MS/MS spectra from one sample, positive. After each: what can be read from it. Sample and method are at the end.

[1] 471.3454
(81.0701, 1032) C6H9+,(95.0856, 1697) C7H11+,
(107.0857, 1138) C8H11+,(121.1015, 1301),
(133.1013, 898) C10H13+,(135.1175, 771) C10H15+,
(147.1167, 853) C11H15+,(191.1797, 1261) C14H23+,
(203.1442, 750) C14H19O+,(229.1593, 1041) C16H21O+,
(383.3318, 2262) C27H43O+ (C3H4O3 lost),(425.3421, 2068) C29H45O2+ (CH2O2 lost),
(453.3369, 10000) C30H45O3+ (H2O lost),(454.3405, 1511)
Result: Best ion formula, uncertain: C30H47O4+. This ion alone may not settle the call. Estimated probability 0.61. Retention 7.7 min.

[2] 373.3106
(57.0705, 3872) C4H9+,(69.0703, 3154) C5H9+,
(71.0861, 3699) C5H11+,(81.0701, 4856) C6H9+,
(83.0858, 4373) C6H11+,(95.0858, 5732) C7H11+,
(97.1015, 3345) C7H13+,(107.0856, 3882) C8H11+,
(109.1015, 5361) C8H13+,(121.1013, 3699),
(161.1333, 3413) C12H17+,(187.1492, 3503) C14H19+,
(327.3039, 4307) C24H39+ (CH2O2 lost),(373.3118, 10000) C25H41O2+ precursor
Result: Best ion formula, uncertain: C25H41O2+. Estimated probability 0.77. Retention 7.5 min.

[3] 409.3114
(95.0856, 2913) C7H11+,(119.0857, 2898) C9H11+,
(121.1014, 2788),(133.1015, 3020) C10H13+,
(147.1171, 7280) C11H15+,(159.1173, 8965) C12H15+,
(161.1328, 4077) C12H17+,(189.1641, 6382) C14H21+,
(201.1640, 2908) C15H21+,(213.1641, 4304) C16H21+,
(219.1386, 2954) C14H19O2+,(255.2110, 10000) C19H27+,
(349.2899, 6841) C26H37+ (C2H4O2 lost),(409.3106, 6626) C28H41O2+ precursor
Result: Level 4: C28H41O2+. Retention 7.5 min.

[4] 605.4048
(57.0705, 327),(69.0703, 365),
(71.0861, 360),(81.0702, 2150) C6H9+,
(93.0700, 295),(95.0858, 728) C7H11+,
(107.0496, 410) C7H7O+,(109.1014, 291),
(145.1015, 300),(157.1019, 414) C12H13+,
(411.3630, 10000) C29H47O+,(412.3667, 1617),
(429.3739, 573) C29H49O2+,(605.4069, 323) C35H57O8+ precursor
Result: Likely formula C35H56O8 ([M+H]+, ion C35H57O8+). Estimated probability 0.94. Retention 7.8 min.
Possible structures for C35H56O8 [M+H]+ (probability): CCC(CCC(C)C1CCC2C3C(=O)C=C4CC(OC5OC(C(=O)O)C(O)C(O)C5O)CCC4(C)C3CCC12C)C(C)C (in silico) 0.15; not listed 0.85

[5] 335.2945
(57.0704, 2001) C4H9+,(67.0547, 5859) C5H7+,
(69.0703, 2527) C5H9+,(71.0860, 2131) C5H11+,
(81.0702, 9941) C6H9+,(83.0859, 2615) C6H11+,
(95.0857, 10000) C7H11+,(97.1012, 1812) C7H13+,
(107.0859, 1539) C8H11+,(109.1014, 5479) C8H13+,
(121.1015, 2207),(123.1170, 2900) C9H15+,
(137.1328, 1572) C10H17+,(335.2951, 5776) C22H39O2+ precursor
Result: Ion formula C22H39O2+; adduct and structure open. Likely class: Fatty Acyls. Estimated probability 1.00. Retention 7.5 min.

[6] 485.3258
(57.0705, 1365) C4H9+,(67.0546, 1135) C5H7+,
(71.0858, 1377) C5H11+,(81.0701, 1433) C6H9+,
(83.0859, 1010) C6H11+,(95.0858, 2383) C7H11+,
(97.1013, 1841) C7H13+,(107.0855, 1008) C8H11+,
(109.1014, 1898) C8H13+,(121.1010, 1071),
(125.0962, 1183),(191.1798, 1144) C14H23+,
(439.3219, 4521) C29H43O3+ (CH2O2 lost),(485.3260, 10000) C30H45O5+ precursor
Result: Ion formula C30H45O5+; adduct and structure open. Estimated probability 1.00. Retention 7.6 min.

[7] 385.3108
(69.0704, 3599) C5H9+,(81.0702, 8828) C6H9+,
(83.0859, 3442) C6H11+,(93.0698, 3906) C7H9+,
(95.0856, 10000) C7H11+,(97.1016, 3945) C7H13+,
(107.0858, 4160) C8H11+,(109.1014, 5376) C8H13+,
(121.1014, 5278),(135.1169, 6484) C10H15+,
(149.1331, 3203) C11H17+,(163.1482, 3279) C12H19+,
(247.2428, 6479) C18H31+,(385.3103, 7954) C26H41O2+ precursor
Result: Ion formula C26H41O2+; adduct and structure open. Estimated probability 1.00. Retention 7.5 min.

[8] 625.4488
(81.0702, 6963) C6H9+,(83.0858, 4719) C6H11+,
(89.0599, 4299),(95.0857, 10000) C7H11+,
(107.0855, 4617) C8H11+,(109.1015, 5645) C8H13+,
(121.1017, 3572),(137.1326, 6533) C10H17+,
(155.1432, 4463) C10H19O+,(215.1440, 3901) C15H19O+,
(229.1593, 7153) C16H21O+,(241.1590, 3652) C17H21O+,
(419.3327, 7837) C30H43O+,(437.3417, 9814) C30H45O2+
Result: Ion formula C39H61O6+; adduct and structure open. Estimated probability 0.93. Retention 7.8 min.

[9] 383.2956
(81.0702, 3025) C6H9+,(93.0702, 473) C7H9+,
(95.0857, 804) C7H11+,(107.0494, 655) C7H7O+,
(107.0861, 471) C8H11+,(109.1015, 579) C8H13+,
(133.1015, 526) C10H13+,(135.1169, 429) C10H15+,
(145.1015, 460) C11H13+,(157.1018, 571) C12H13+,
(159.1169, 441) C12H15+,(175.1485, 620) C13H19+,
(229.1956, 609) C17H25+,(383.2949, 10000) C26H39O2+ precursor
Result: Ion formula C26H39O2+; adduct and structure open. Estimated probability 0.99. Retention 7.8 min.

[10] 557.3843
(81.0703, 1567) C6H9+,(95.0857, 3088) C7H11+,
(109.1014, 2090) C8H13+,(121.1011, 1801),
(135.1171, 1704) C10H15+,(171.1172, 1691) C13H15+,
(173.1333, 1523) C13H17+,(185.1328, 3069) C14H17+,
(187.1485, 2722) C14H19+,(191.1798, 10000) C14H23+,
(203.1803, 2915) C15H23+,(233.1541, 3831) C15H21O2+,
(247.1697, 8862) C16H23O2+,(437.3425, 1793) C30H45O2+
Result: Likely formula C34H52O6 ([M+H]+, ion C34H53O6+). Likely class: Prenol lipids. Estimated probability 0.94. Retention 7.9 min.

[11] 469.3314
(57.0704, 4922) C4H9+,(67.0547, 2981) C5H7+,
(69.0702, 2712) C5H9+,(71.0859, 5781) C5H11+,
(81.0702, 3323) C6H9+,(83.0858, 2966) C6H11+,
(89.0599, 9287),(95.0857, 10000) C7H11+,
(109.1014, 7163) C8H13+,(123.0805, 3389) C8H11O+,
(123.1170, 2734) C9H15+,(180.9901, 4458),
(187.1485, 2983) C14H19+,(201.1648, 2881) C15H21+
Result: Ion formula C30H45O4+; adduct and structure open. Estimated probability 1.00. Retention 7.3 min.

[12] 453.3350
(81.0702, 3555) C6H9+,(89.0599, 3921),
(95.0857, 6836) C7H11+,(103.0391, 5571),
(107.0857, 3833) C8H11+,(109.1013, 5103) C8H13+,
(121.1013, 4583),(133.1013, 3877) C10H13+,
(135.1170, 5117) C10H15+,(161.1328, 3840) C12H17+,
(185.1329, 5811) C14H17+,(191.1797, 10000) C14H23+,
(203.1434, 6460) C14H19O+,(453.3400, 3606) C30H45O3+ precursor
Result: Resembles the [M+H-H2O]+ spectrum of Trametenolic acid (CC(C)=CCCC(C(=O)O)C1CCC2(C)C3=C(CCC12C)C1(C)CCC(O)C(C)(C)C1CC3, m/z 439.3571); the precursor differs by +O -H2. That gives C30H45O3+. The scaffold is a hypothesis. Retention 7.3 min.

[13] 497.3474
(57.0705, 2145) C4H9+,(71.0860, 2095) C5H11+,
(81.0702, 1267) C6H9+,(83.0857, 1152) C6H11+,
(85.1015, 1072) C6H13+,(93.0701, 2561) C7H9+,
(95.0857, 1780) C7H11+,(111.0807, 1809) C7H11O+,
(121.0649, 2194) C8H9O+,(139.0757, 10000) C8H11O2+,
(167.0707, 4099) C9H11O3+,(241.1074, 1006) C12H17O5+,
(313.2741, 1232) C19H37O3+,(497.3477, 2610) C28H49O7+ precursor
Result: C28H49O7+ fits the precursor and fragments; [M+H]+ of C28H48O7. Structure not assigned. Retention 8.0 min.

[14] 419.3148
(57.0704, 3765) C4H9+,(69.0703, 3408) C5H9+,
(71.0859, 4390) C5H11+,(81.0702, 4478) C6H9+,
(95.0857, 6528) C7H11+,(97.1015, 3755) C7H13+,
(107.0859, 4639) C8H11+,(109.1014, 5815) C8H13+,
(119.0859, 4253) C9H11+,(133.1012, 4641) C10H13+,
(147.1171, 5342) C11H15+,(273.2581, 10000) C20H33+,
(373.3098, 3486) C25H41O2+ (CH2O2 lost),(401.3024, 5190)
Result: Best ion formula, uncertain: C26H43O4+. Estimated probability 0.63. Retention 7.6 min.

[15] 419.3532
(57.0704, 5742) C4H9+,(69.0704, 6440) C5H9+,
(71.0859, 6309) C5H11+,(81.0702, 8467) C6H9+,
(83.0857, 4316) C6H11+,(95.0858, 10000) C7H11+,
(97.1015, 4297) C7H13+,(107.0858, 6123) C8H11+,
(109.1015, 6021) C8H13+,(123.1172, 4331) C9H15+,
(133.1014, 5259) C10H13+,(135.1169, 5273) C10H15+,
(143.0707, 8599) C7H11O3+,(161.1325, 4429) C12H17+
Result: Ion formula C27H47O3+; adduct and structure open. Estimated probability 1.00. Retention 7.7 min.

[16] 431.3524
(57.0705, 4829) C4H9+,(69.0703, 4666) C5H9+,
(71.0859, 4780) C5H11+,(81.0702, 9492) C6H9+,
(83.0858, 4014) C6H11+,(95.0857, 10000) C7H11+,
(97.1013, 4473) C7H13+,(107.0857, 4004) C8H11+,
(109.1013, 5112) C8H13+,(121.1014, 3826),
(133.1015, 3813) C10H13+,(135.1169, 4380) C10H15+,
(413.3413, 5713) C28H45O2+ (H2O lost),(431.3553, 8867) C28H47O3+ precursor
Result: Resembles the [M+H-H2O]+ spectrum of cholestan-6-oxo-3,5-diol (LMST01010126) (CC(C)CCCC(C)C1CCC2C3CC(=O)C4(O)CC(O)CCC4(C)C3CCC12C, m/z 401.3414); the precursor differs by +CH2O. Ion formula C28H47O3+. The formula is firmer than the structure. Retention 8.0 min.

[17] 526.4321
(57.0705, 3962) C4H9+,(71.0859, 3528) C5H11+,
(81.0702, 2131) C6H9+,(83.0859, 1671) C6H11+,
(85.1015, 2119) C6H13+,(89.0600, 10000),
(95.0856, 2083) C7H11+,(97.1014, 2832) C7H13+,
(107.0859, 1458) C8H11+,(109.1014, 2177) C8H13+,
(125.0961, 2218),(133.0862, 6284),
(177.1129, 1494),(227.1288, 1896) C12H19O4+
Result: Likely formula C27H56O8 ([M+NH4]+, ion C27H60NO8+). Estimated probability 0.93. Retention 7.6 min.
Possible structures for C27H56O8 [M+NH4]+ (probability): CCCCCCCCCCCCCOCCOCCOCCOCCOCCOCCOCCO 0.30; CC(C)CCCCCCCCCCOCCOCCOCCOCCOCCOCCOCCO 0.06; not listed 0.64

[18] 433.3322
(57.0705, 6748) C4H9+,(69.0704, 7310) C5H9+,
(71.0859, 6426) C5H11+,(81.0703, 9346) C6H9+,
(83.0860, 4836) C6H11+,(93.0699, 4268) C7H9+,
(95.0857, 10000) C7H11+,(97.1011, 4346) C7H13+,
(107.0858, 6470) C8H11+,(109.1014, 6636) C8H13+,
(121.1015, 4612),(133.1013, 4612) C10H13+,
(397.3083, 5088),(415.3217, 6685) C27H43O3+ (H2O lost)
Result: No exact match. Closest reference: cholestan-6-oxo-3,5-diol (LMST01010126), CC(C)CCCC(C)C1CCC2C3CC(=O)C4(O)CC(O)CCC4(C)C3CCC12C ([M+H-H2O]+ 401.3414), shifted by +31.9898 (+O2). That gives C27H45O4+. The formula is firmer than the structure. Retention 7.5 min.

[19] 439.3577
(57.0705, 4563) C4H9+,(69.0703, 3853) C5H9+,
(71.0859, 4133) C5H11+,(81.0702, 4050) C6H9+,
(83.0859, 2844) C6H11+,(85.1015, 2778) C6H13+,
(89.0598, 6938),(93.0700, 2312) C7H9+,
(95.0857, 5396) C7H11+,(107.0856, 4365) C8H11+,
(109.1016, 3960) C8H13+,(133.0863, 3723),
(239.1492, 2546),(439.3579, 10000) C30H47O2+ precursor
Result: Ion formula C30H47O2+; adduct and structure open. Estimated probability 0.97. Retention 7.7 min.

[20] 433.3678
(57.0704, 4741) C4H9+,(69.0704, 4453) C5H9+,
(71.0859, 4849) C5H11+,(81.0701, 5903) C6H9+,
(83.0858, 3740) C6H11+,(95.0857, 6548) C7H11+,
(107.0858, 4822) C8H11+,(109.1013, 5381) C8H13+,
(121.1015, 3843),(133.1013, 4849) C10H13+,
(135.1171, 4622) C10H15+,(143.0706, 10000),
(147.1170, 4097) C11H15+,(433.3722, 4060) C28H49O3+ precursor
Result: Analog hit: Cholestan-3-One | CC(C)CCCC(C)C1CCC2C3CCC4CC(=O)CCC4(C)C3CCC12C | [M+H]+ | delta +46.0055 | +CH2O2. That gives C28H48O3 ([M+H]+). The link is tentative. Retention 7.7 min.

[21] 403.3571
(57.0705, 2253) C4H9+,(71.0860, 2727) C5H11+,
(81.0702, 8042) C6H9+,(85.1015, 2500) C6H13+,
(93.0702, 1932) C7H9+,(95.0857, 4575) C7H11+,
(107.0857, 2571) C8H11+,(109.1014, 1812) C8H13+,
(121.1014, 4009),(135.1171, 8906) C10H15+,
(149.1328, 2754) C11H17+,(163.1486, 3918) C12H19+,
(177.1642, 2457) C13H21+,(275.2736, 10000) C20H35+
Result: Ion formula C27H47O2+; adduct and structure open. Estimated probability 0.98. Retention 8.1 min.

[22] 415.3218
(57.0704, 6172) C4H9+,(69.0703, 7856) C5H9+,
(71.0859, 5762) C5H11+,(81.0701, 8452) C6H9+,
(83.0858, 6411) C6H11+,(95.0857, 10000) C7H11+,
(97.1014, 7202) C7H13+,(107.0857, 6890) C8H11+,
(109.1014, 8022) C8H13+,(121.1012, 6187),
(135.1171, 4929) C10H15+,(159.1173, 6187) C12H15+,
(397.3485, 6060),(415.3190, 4949) C27H43O3+ precursor
Result: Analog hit: cholestan-6-oxo-3,5-diol (LMST01010126) | CC(C)CCCC(C)C1CCC2C3CC(=O)C4(O)CC(O)CCC4(C)C3CCC12C | [M+H-H2O]+ | delta +13.9793 | +O -H2. Ion formula C27H43O3+. Reads as CH2 oxidized to a carbonyl. The scaffold is a hypothesis. Retention 7.9 min.

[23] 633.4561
(57.0705, 1199) C4H9+,(71.0859, 855) C5H11+,
(81.0702, 542) C6H9+,(85.1016, 347) C6H13+,
(87.0445, 554) C4H7O2+,(89.0600, 3086) C4H9O2+,
(95.0858, 597) C7H11+,(97.1014, 319) C7H13+,
(121.0650, 1067) C8H9O+,(133.0862, 1907) C6H13O3+,
(147.0805, 311) C10H11O+,(165.0921, 545) C10H13O2+,
(283.2650, 336),(633.4575, 10000) C32H66NaO10+ precursor
Result: Likely formula C32H66O10 ([M+Na]+, ion C32H66NaO10+). This ion alone may not settle the call. Estimated probability 0.92. Retention 7.8 min.

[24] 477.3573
(57.0704, 2966) C4H9+,(69.0703, 3433) C5H9+,
(71.0859, 3384) C5H11+,(81.0702, 10000) C6H9+,
(85.1014, 2472) C6H13+,(95.0856, 6299) C7H11+,
(107.0857, 2510) C8H11+,(109.1014, 3149) C8H13+,
(121.1014, 2688),(135.1172, 3386) C10H15+,
(275.2740, 2488) C20H35+,(395.3315, 3005) C28H43O+ (CH6O4 lost),
(423.3274, 3049) C29H43O2+ (3 H2O lost),(459.3478, 3096) C29H47O4+ (H2O lost)
Result: Likely formula C29H48O5 ([M+H]+, ion C29H49O5+). Estimated probability 0.75. Retention 7.3 min.

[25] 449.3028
(57.0706, 541) C4H9+,(69.0704, 508) C5H9+,
(71.0859, 544) C5H11+,(81.0703, 679) C6H9+,
(93.0701, 508) C7H9+,(95.0858, 1051) C7H11+,
(107.0857, 537) C8H11+,(109.1013, 575) C8H13+,
(121.1012, 454),(133.1013, 431) C10H13+,
(143.0703, 500) C7H11O3+,(413.3450, 576),
(431.3551, 557),(449.3030, 10000) C28H42NaO3+ precursor
Result: Likely formula C28H42O3 ([M+Na]+, ion C28H42NaO3+). This ion alone may not settle the call. Estimated probability 0.91. Retention 7.9 min.

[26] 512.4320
(60.0449, 9429) C2H6NO+,(93.0701, 1577) C7H9+,
(94.0654, 1273) C6H8N+,(95.0493, 1707) C6H7O+,
(95.0857, 1267) C7H11+,(110.0966, 1418) C7H12N+,
(120.0809, 1196) C8H10N+,(126.0917, 2113) C7H12NO+,
(138.0916, 10000) C8H12NO+,(139.0757, 1534) C8H11O2+,
(156.1022, 5542) C8H14NO2+,(174.1129, 1802) C8H16NO3+,
(494.4217, 2688) C30H56NO4+ (H2O lost),(512.4315, 7163) C30H58NO5+ precursor
Result: C30H58NO5+ fits the precursor and fragments; [M+H]+ of C30H57NO5. Structure not assigned. Retention 7.9 min.

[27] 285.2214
(57.0704, 662) C4H9+,(71.0859, 452) C5H11+,
(81.0701, 443) C6H9+,(83.0858, 565) C6H11+,
(95.0857, 484) C7H11+,(123.1170, 1803) C9H15+,
(147.0808, 1450) C10H11O+,(155.0859, 668) C12H11+,
(183.1175, 425) C14H15+,(189.1276, 634) C13H17O+ (C7H12 lost),
(197.1330, 1302) C15H17+ (C5H12O lost),(225.1642, 640) C17H21+ (C3H8O lost),
(243.1749, 732) C17H23O+ (C3H6 lost),(285.2208, 10000) C20H29O+ precursor
Result: Likely formula C20H28O ([M+H]+, ion C20H29O+). Estimated probability 0.80. Retention 7.9 min.
Possible structures for C20H28O [M+H]+ (probability): 7-Dehydroabietanone, CC(C)c1ccc2c(c1)C(=O)CC1C(C)(C)CCCC21C 0.49; not listed 0.51

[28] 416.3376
(57.0705, 418) C4H9+,(60.0449, 4666) C2H6NO+,
(69.0703, 502) C5H9+,(71.0859, 418) C5H11+,
(81.0701, 599) C6H9+,(83.0858, 370) C6H11+,
(88.0395, 1221) C3H6NO2+,(95.0858, 695) C7H11+,
(97.1013, 594) C7H13+,(106.0500, 10000) C3H8NO3+,
(107.0857, 570) C8H11+,(109.1015, 453) C8H13+,
(121.1013, 383),(133.1010, 339)
Result: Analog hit: 3-hydroxyhexadecanoyl serine | CCCCCCCCCCCCCC(O)CC(=O)NC(CO)C(=O)O | [M+H]+ | delta +56.0626 | +C4H8. Likely C23H45NO5, observed as [M+H]+. Likely change: C4H8 more (longer chain). The formula is firmer than the structure. Retention 8.0 min.

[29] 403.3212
(57.0705, 1899),(69.0704, 1946) C5H9+,
(71.0860, 2209),(81.0702, 5454) C6H9+,
(95.0857, 3572) C7H11+,(107.0857, 2822) C8H11+,
(109.1014, 2009) C8H13+,(121.1014, 4282),
(135.1171, 10000) C10H15+,(149.1328, 2318) C11H17+,
(163.1484, 3030) C12H19+,(169.0861, 1978),
(177.1642, 2095) C13H21+,(275.2736, 7173)
Result: Level 3: related to the [M+H-H2O]+ ion of Lithocholic acid, CC(CCC(=O)O)C1CCC2C3CCC4CC(O)CCC4(C)C3CCC12C, with +C2H4O (+44.0262 Da). Ion formula C26H43O3+. The scaffold is a hypothesis. Retention 8.0 min.

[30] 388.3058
(57.0703, 315) C4H9+,(60.0449, 4053) C2H6NO+,
(69.0703, 282) C5H9+,(71.0859, 264) C5H11+,
(81.0701, 215) C6H9+,(83.0858, 213) C6H11+,
(88.0395, 1324) C3H6NO2+,(93.0701, 202) C7H9+,
(95.0857, 280) C7H11+,(97.1012, 213) C7H13+,
(106.0501, 10000) C3H8NO3+,(179.0007, 296),
(205.0161, 222),(370.2969, 315) C21H40NO4+ (H2O lost)
Result: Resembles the [M+H]+ spectrum of 3-hydroxyhexadecanoyl serine (CCCCCCCCCCCCCC(O)CC(=O)NC(CO)C(=O)O, m/z 360.2744); the precursor differs by +C2H4. Formula C21H41NO5, [M+H]+. Probably C2H4 more (chain two carbons longer, or two methyls); the site is not known. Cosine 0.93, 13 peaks. Retention 7.3 min.

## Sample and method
Instrument: Q Exactive
Method: C18 RP-UHPLC Q Exactive positive
Run type: blank
Data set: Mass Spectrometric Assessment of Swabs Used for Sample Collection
